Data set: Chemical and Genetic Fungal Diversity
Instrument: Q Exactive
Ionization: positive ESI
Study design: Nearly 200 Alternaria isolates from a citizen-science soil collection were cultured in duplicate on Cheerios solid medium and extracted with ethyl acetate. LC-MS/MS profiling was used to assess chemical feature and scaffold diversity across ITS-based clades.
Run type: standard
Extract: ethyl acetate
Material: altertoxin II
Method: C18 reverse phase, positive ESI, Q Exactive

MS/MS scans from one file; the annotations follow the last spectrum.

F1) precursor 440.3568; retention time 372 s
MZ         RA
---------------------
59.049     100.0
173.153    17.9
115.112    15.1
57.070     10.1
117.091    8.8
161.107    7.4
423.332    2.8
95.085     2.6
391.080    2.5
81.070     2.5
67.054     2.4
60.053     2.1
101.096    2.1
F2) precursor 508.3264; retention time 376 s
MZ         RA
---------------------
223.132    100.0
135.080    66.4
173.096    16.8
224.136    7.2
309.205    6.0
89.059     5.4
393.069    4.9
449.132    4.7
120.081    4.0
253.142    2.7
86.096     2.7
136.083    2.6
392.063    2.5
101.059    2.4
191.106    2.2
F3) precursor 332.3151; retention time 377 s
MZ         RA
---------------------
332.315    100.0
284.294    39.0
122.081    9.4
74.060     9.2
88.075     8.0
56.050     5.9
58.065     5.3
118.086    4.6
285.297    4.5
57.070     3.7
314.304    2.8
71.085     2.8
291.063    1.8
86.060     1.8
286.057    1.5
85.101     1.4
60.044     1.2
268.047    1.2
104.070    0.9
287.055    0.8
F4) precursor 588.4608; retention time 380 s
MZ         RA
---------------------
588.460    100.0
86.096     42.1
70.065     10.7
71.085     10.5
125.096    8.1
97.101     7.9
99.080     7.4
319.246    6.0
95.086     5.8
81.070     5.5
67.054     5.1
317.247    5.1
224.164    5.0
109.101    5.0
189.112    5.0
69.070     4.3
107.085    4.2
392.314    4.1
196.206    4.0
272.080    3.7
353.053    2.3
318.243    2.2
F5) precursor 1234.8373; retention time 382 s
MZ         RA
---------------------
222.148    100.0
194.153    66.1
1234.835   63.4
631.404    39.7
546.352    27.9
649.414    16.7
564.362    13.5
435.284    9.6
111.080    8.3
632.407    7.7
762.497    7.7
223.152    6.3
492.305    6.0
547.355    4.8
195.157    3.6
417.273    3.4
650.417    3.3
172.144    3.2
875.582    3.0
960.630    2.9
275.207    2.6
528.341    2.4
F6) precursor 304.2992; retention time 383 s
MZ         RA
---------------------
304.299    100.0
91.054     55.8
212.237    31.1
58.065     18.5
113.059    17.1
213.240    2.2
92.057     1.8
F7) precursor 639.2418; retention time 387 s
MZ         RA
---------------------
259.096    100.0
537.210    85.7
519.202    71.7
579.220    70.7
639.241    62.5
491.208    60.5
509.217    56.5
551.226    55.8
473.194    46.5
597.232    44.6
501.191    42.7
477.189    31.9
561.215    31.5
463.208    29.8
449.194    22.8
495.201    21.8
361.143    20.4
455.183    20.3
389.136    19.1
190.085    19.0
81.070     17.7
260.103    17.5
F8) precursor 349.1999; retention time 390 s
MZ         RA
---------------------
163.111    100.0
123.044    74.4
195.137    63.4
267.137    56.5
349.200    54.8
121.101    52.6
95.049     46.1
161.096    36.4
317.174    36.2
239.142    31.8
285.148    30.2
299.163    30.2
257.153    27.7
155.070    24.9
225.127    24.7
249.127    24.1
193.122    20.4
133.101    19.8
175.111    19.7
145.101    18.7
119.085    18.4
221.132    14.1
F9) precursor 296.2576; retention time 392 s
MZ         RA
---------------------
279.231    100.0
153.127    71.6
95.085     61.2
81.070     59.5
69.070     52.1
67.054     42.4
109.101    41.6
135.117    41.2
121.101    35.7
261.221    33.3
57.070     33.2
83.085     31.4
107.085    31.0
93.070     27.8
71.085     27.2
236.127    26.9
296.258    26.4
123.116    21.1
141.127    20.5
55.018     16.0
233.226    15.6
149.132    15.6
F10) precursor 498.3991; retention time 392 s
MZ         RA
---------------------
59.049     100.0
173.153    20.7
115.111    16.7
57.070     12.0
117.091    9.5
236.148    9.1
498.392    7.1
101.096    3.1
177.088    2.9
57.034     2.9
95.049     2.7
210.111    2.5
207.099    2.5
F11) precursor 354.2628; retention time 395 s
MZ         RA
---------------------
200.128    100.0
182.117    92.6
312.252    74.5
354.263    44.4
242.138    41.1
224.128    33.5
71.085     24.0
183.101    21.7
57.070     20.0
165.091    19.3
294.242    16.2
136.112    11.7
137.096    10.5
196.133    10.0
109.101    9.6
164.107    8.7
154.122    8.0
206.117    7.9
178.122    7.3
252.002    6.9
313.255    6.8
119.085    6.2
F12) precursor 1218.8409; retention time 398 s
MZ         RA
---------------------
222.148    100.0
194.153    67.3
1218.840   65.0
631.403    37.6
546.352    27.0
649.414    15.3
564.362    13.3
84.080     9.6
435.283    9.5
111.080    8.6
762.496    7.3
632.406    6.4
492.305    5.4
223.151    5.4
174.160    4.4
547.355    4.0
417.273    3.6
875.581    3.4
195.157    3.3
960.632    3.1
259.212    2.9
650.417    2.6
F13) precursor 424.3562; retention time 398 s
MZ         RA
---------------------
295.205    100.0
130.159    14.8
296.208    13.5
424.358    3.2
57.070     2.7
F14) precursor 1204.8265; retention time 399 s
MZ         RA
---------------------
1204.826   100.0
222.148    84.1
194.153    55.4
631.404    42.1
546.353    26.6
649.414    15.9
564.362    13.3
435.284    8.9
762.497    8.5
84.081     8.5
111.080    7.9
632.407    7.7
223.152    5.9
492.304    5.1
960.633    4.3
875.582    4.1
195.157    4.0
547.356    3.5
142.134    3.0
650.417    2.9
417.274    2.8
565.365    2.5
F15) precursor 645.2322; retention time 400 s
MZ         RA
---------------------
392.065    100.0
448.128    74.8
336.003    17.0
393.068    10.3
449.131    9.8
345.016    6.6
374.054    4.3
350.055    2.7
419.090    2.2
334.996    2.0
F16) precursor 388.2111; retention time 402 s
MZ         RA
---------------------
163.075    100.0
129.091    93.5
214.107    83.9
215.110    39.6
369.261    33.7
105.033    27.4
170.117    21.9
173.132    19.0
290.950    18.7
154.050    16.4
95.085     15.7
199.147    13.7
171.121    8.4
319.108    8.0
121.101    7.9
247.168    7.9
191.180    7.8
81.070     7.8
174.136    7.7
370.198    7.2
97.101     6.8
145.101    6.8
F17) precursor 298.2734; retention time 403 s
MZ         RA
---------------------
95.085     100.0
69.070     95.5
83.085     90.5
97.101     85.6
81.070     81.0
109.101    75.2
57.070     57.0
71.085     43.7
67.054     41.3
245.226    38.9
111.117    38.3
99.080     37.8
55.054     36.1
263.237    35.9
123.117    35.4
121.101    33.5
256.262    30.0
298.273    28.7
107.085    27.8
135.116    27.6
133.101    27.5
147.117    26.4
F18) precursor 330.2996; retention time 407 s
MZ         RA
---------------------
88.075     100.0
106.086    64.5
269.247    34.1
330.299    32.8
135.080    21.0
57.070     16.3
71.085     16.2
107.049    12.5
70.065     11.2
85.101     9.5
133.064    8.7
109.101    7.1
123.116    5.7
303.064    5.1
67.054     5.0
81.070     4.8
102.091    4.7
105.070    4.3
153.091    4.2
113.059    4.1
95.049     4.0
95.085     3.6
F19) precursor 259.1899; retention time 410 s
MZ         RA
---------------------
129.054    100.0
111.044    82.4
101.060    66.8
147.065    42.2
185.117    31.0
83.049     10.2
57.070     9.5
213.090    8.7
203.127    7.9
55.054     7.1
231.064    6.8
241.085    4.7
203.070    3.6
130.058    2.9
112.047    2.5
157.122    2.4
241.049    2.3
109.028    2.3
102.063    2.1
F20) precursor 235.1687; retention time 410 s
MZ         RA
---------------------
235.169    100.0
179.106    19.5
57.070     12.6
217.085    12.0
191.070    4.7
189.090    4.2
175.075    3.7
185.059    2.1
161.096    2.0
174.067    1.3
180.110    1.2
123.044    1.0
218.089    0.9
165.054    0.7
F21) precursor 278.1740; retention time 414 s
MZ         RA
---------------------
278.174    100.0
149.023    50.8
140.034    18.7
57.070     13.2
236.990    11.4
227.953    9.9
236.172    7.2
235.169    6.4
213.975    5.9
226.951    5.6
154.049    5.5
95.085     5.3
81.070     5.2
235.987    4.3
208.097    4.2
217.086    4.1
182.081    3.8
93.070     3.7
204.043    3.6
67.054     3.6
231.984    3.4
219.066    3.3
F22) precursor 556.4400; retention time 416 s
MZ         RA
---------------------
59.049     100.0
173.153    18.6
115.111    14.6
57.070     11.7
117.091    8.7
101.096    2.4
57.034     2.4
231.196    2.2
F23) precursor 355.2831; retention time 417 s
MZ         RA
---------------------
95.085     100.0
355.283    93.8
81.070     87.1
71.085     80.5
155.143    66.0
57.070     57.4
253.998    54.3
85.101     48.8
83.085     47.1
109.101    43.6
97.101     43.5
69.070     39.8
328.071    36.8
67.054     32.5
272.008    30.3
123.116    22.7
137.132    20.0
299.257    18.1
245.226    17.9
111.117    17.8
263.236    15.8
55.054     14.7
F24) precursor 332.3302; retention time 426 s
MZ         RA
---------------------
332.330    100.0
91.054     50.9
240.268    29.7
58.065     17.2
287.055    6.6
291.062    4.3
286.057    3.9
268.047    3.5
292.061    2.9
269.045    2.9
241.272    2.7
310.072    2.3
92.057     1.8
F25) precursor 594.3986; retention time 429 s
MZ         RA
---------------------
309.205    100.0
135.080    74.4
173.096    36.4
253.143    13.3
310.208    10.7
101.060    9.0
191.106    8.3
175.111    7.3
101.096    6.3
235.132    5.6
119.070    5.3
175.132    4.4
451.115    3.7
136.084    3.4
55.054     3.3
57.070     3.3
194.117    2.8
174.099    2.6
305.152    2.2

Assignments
F1 (440.3568): C22H50NO7+; most likely C22H46O7 as [M+NH4]+. No structure assigned. Likely class: Organooxygen compounds.
Candidates for C22H46O7 [M+NH4]+, with the chance of each: CCCCOCC(C)OCC(C)OCC(C)OCC(C)OCC(C)OCC(C)O (0.29) | CCCCOC(C)COC(C)COC(C)COC(C)COC(C)COC(C)CO (0.18) | CC(C)COC(C)COC(C)COC(C)COC(C)COC(C)COC(C)CO (0.04) | not listed (0.49)
F2 (508.3264): C28H46NO7+; most likely C28H42O7 as [M+NH4]+. No structure assigned. (p = 0.96).
Candidates for C28H42O7 [M+NH4]+, with the chance of each: CCCCOCCOCC(O)COc1ccc(C(C)(C)c2ccc(OCC(O)COC)cc2)cc1 (0.49) | not listed (0.51)
F3 (332.3151): Best ion formula, uncertain: C19H42NO3+.
F4 (588.4608): Best ion formula, uncertain: C36H62NO5+. (p = 0.83)
F5 (1234.8373): C62H112N11O14+; most likely C62H111N11O14 as [M+H]+. No structure assigned. (p = 0.90).
Candidates for C62H111N11O14 [M+H]+, with the chance of each: CCC(=O)CC(O)CC(C)CC(NC(=O)C1CC(C)CN1C(=O)C=CC(C)CC)C(=O)NC(C(=O)NC(C)(C)C(=O)NC(CC(C)C)C(=O)NC(CC(C)C)C(=O)NC(C)(C)C(=O)NC(C)(C)C(=O)NCCC(=O)NC(C)CCCON)C(O)C(C)C (0.12) | Leucinostatin K, CCC(=O)CC(O)CC(C)CC(NC(=O)C1CC(C)CN1C(=O)C=CC(C)CC)C(=O)NC(C(=O)NC(C)(C)C(=O)NC(CC(C)C)C(=O)NC(CC(C)C)C(=O)NC(C)(C)C(=O)NC(C)(C)C(=O)NCCC(=O)NC(C)C[N+](C)(C)[O-])C(O)C(C)C (0.06) | not listed (0.82)
F6 (304.2992): [M]+ of C21H38N: Benzododecinium, CCCCCCCCCCCC[N+](C)(C)Cc1ccccc1, or an isomer much like it. (p = 0.97).
Candidates for C21H38N [M]+, with the chance of each: Benzododecinium, CCCCCCCCCCCC[N+](C)(C)Cc1ccccc1 (0.97) | not listed (0.03)
F7 (639.2418): Level 3: C34H38O12 | [M+H]+ | CC1(OC(C)=O)C(=O)C2=COC3(CCCC(C)O3)CC2C(=C2C(=O)C(C)(OC(C)=O)C(=O)C3=COC4(C=C32)CCCC(C)O4)C1=O or isomer
F8 (349.1999): Composition C20H29O5+; not identified further.
F9 (296.2576): Composition C18H34NO2+; not identified further.
F10 (498.3991): C25H56NO8+; most likely C25H52O8 as [M+NH4]+. No structure assigned. (p = 0.95).
Candidates for C25H52O8 [M+NH4]+, with the chance of each: CCCCOCC(C)OCC(C)OCC(C)OCC(C)OCC(C)OCC(C)OCC(C)O (0.25) | CCCCOC(C)COC(C)COC(C)COC(C)COC(C)COC(C)COC(C)CO (0.07) | not listed (0.68)
F11 (354.2628): Composition C20H36NO4+; not identified further.
F12 (1218.8409): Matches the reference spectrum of Leucinostatin A. Formula C62H111N11O13, ion [M+H]+, structure CCC(=O)CC(O)CC(C)CC(NC(=O)C1CC(C)CN1C(=O)C=CC(C)CC)C(=O)NC(C(=O)NC(C)(C)C(=O)NC(CC(C)C)C(=O)NC(CC(C)C)C(=O)NC(C)(C)C(=O)NC(C)(C)C(=O)NCCC(=O)NC(C)CN(C)C)C(O)C(C)C. Isomers are not excluded.
F13 (424.3562): Composition C29H46NO+; not identified further.
Candidates for C29H45NO [M+H]+, with the chance of each: CC(C)(C)c1cc(C(c2ccccc2)N(C(C)(C)C)C(C)(C)C)c(O)c(C(C)(C)C)c1 (in silico) (0.08) | 2,6-ditert-butyl-4-[(dibutylamino)-phenylmethyl]phenol, CCCCN(CCCC)C(c1ccccc1)c1cc(C(C)(C)C)c(O)c(C(C)(C)C)c1 (0.06) | not listed (0.86)
F14 (1204.8265): C61H109N11O13, [M+H]+: Leucinostatin B or an isomer (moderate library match). CCC(=O)CC(O)CC(C)CC(NC(=O)C1CC(C)CN1C(=O)C=CC(C)CC)C(=O)NC(C(=O)NC(C)(C)C(=O)NC(CC(C)C)C(=O)NC(CC(C)C)C(=O)NC(C)(C)C(=O)NC(C)(C)C(=O)NCCC(=O)NC(C)CNC)C(O)C(C)C
F15 (645.2322): No confident match or formula.
F16 (388.2111): Composition C22H30NO5+; not identified further. (p = 0.93)
F17 (298.2734): Composition C18H36NO2+; not identified further. (p = 1.00)
F18 (330.2996): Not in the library, but it fragments like Lauryl diethanolamide (CCCCCCCCCCCC(=O)N(CCO)CCO) offset by +42.0470 = +C3H6. Ion C19H40NO3+, neutral C19H39NO3. The scaffold is a hypothesis.
F19 (259.1899): Putatively dibutyladipate (C14H26O4, [M+H]+): CCCCOC(=O)CCCCC(=O)OCCCC
F20 (235.1687): C15H23O2+; most likely C15H22O2 as [M+H]+. No structure assigned.
Candidates for C15H22O2 [M+H]+, with the chance of each: 3,5-Ditert-butyl-4-hydroxybenzaldehyde, CC(C)(C)c1cc(C=O)cc(C(C)(C)C)c1O (0.38) | 3,5-Di-tert-butylsalicylaldehyde, CC(C)(C)c1cc(C=O)c(O)c(C(C)(C)C)c1 (0.19) | 3,5-Di-tert-butylbenzoic acid, CC(C)(C)c1cc(C(=O)O)cc(C(C)(C)C)c1 (0.04) | not listed (0.39)
F21 (278.1740): C16H24NO3+; most likely C16H23NO3 as [M+H]+. No structure assigned.
Candidates for C16H23NO3 [M+H]+, with the chance of each: Cordypyridone B, C=CC1(C)CC(C)CC(C)C1c1c(O)ccn(O)c1=O (0.07) | CC1CC(C)C2c3c(ccn(O)c3=O)OC(C)C2(C)C1 (0.05) | Hypocrellutin A, CC1CC(C)C2c3c(ccn(O)c3=O)OC(C)(C1)C2C (0.05) | C=CCC1CC(C)CC(C)C1c1c(O)ccn(O)c1=O (0.05) | not listed (0.78)
F22 (556.4400): C28H62NO9+; most likely C28H58O9 as [M+NH4]+. No structure assigned.
Candidates for C28H58O9 [M+NH4]+, with the chance of each: CCCCOCC(C)OCC(C)OCC(C)OCC(C)OCC(C)OCC(C)OCC(C)OCC(C)O (0.49) | CCCCOC(C)COC(C)COC(C)COC(C)COC(C)COC(C)COC(C)COC(C)CO (0.08) | not listed (0.43)
F23 (355.2831): Composition C21H39O4+; not identified further.
F24 (332.3302): [M]+ of C23H42N: Benzyl-dimethyl-tetradecylammonium, CCCCCCCCCCCCCC[N+](C)(C)Cc1ccccc1, or an isomer much like it. (p = 0.94).
Candidates for C23H42N [M]+, with the chance of each: Benzyl-dimethyl-tetradecylammonium, CCCCCCCCCCCCCC[N+](C)(C)Cc1ccccc1 (0.94) | not listed (0.06)
F25 (594.3986): C33H56NO8+; most likely C33H52O8 as [M+NH4]+. No structure assigned. (p = 0.99).
Candidates for C33H52O8 [M+NH4]+, with the chance of each: CCCCOCCOCC(O)COc1ccc(C(C)(C)c2ccc(OCC(O)COCCOCCCC)cc2)cc1 (in silico) (0.21) | not listed (0.79)
